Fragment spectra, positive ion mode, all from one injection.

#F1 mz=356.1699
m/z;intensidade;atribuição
126.091;100;C7H12NO+
296.149;34;C15H22NO5+ loss of C2H4O2
356.171;24;C17H26NO7+ (precursor)
213.076;16;C10H13O5+ loss of C7H13NO2
171.065;15;C8H11O4+ loss of C9H15NO3
186.112;14;C9H16NO3+ loss of C8H10O4
83.085;8;C6H11+
314.159;7;C15H24NO6+ loss of C2H2O
153.054;6;C8H9O3+
338.161;5;C17H24NO6+ loss of H2O
55.055;4;C4H7+
129.055;4;
168.102;3;
Call: Ion formula C17H26NO7+; adduct and structure open. tR 12.1 min.

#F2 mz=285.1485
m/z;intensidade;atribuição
285.149;100;C18H21O3+ (precursor)
267.137;78;C18H19O2+ loss of H2O
239.143;59;C17H19O+ loss of CH2O2
191.070;29;C11H11O3+ loss of C7H10
221.132;24;C17H17+ loss of CH2O2 + H2O
223.148;16;C17H19+ loss of CH2O3
197.133;13;C15H17+ loss of C3H4O3
225.127;12;C16H17O+ loss of C2H4O2
243.102;12;C15H15O3+ loss of C3H6
145.101;12;C11H13+ loss of C7H8O3
121.065;11;C8H9O+ loss of C10H12O2
211.148;11;C16H19+ loss of C2H2O3
143.085;10;C11H11+ loss of C7H10O3
267.103;10;
105.070;9;C8H9+ loss of C10H12O3
239.180;9;
262.030;7;
157.101;7;C12H13+ loss of C6H8O3
195.117;7;C15H15+ loss of C3H6O3
267.173;7;
183.117;6;C14H15+ loss of C4H6O3
257.154;6;C17H21O2+ loss of CO
131.086;6;C10H11+ loss of C8H10O3
155.086;6;C12H11+ loss of C6H10O3
95.049;5;C6H7O+ loss of C12H14O2
169.101;5;C13H13+ loss of C5H8O3
133.101;5;C10H13+ loss of C8H8O3
81.070;5;C6H9+
119.085;5;C9H11+ loss of C9H10O3
95.085;5;C7H11+ loss of C11H10O3
97.065;5;C6H9O+ loss of C12H12O2
193.100;5;C15H13+ loss of C3H8O3
181.102;4;
225.091;4;C15H13O2+ loss of C3H8O
243.139;4;
249.127;4;C18H17O+ loss of 2 H2O
Call: Ion formula C18H21O3+; adduct and structure open. tR 12.1 min.

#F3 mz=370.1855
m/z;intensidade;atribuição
126.091;100;
195.065;77;C10H11O4+ loss of C8H17NO3
213.075;32;C10H13O5+ loss of C8H15NO2
227.091;27;C11H15O5+ loss of C7H13NO2
83.085;26;C6H11+
167.070;21;C9H11O3+
245.102;18;C11H17O6+ loss of C7H11NO
231.086;13;C10H15O6+ loss of C8H13NO
55.055;8;C4H7+
370.185;6;C18H28NO7+ (precursor)
224.127;4;C12H18NO3+ loss of C6H10O4
338.160;4;C17H24NO6+ loss of CH4O
153.054;3;
181.049;2;
Call: Level 4: C18H28NO7+. tR 12.1 min.

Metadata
Source: Homo sapiens
Treatment: vegan diet
Extract: lyophilized
Material: stool
Method: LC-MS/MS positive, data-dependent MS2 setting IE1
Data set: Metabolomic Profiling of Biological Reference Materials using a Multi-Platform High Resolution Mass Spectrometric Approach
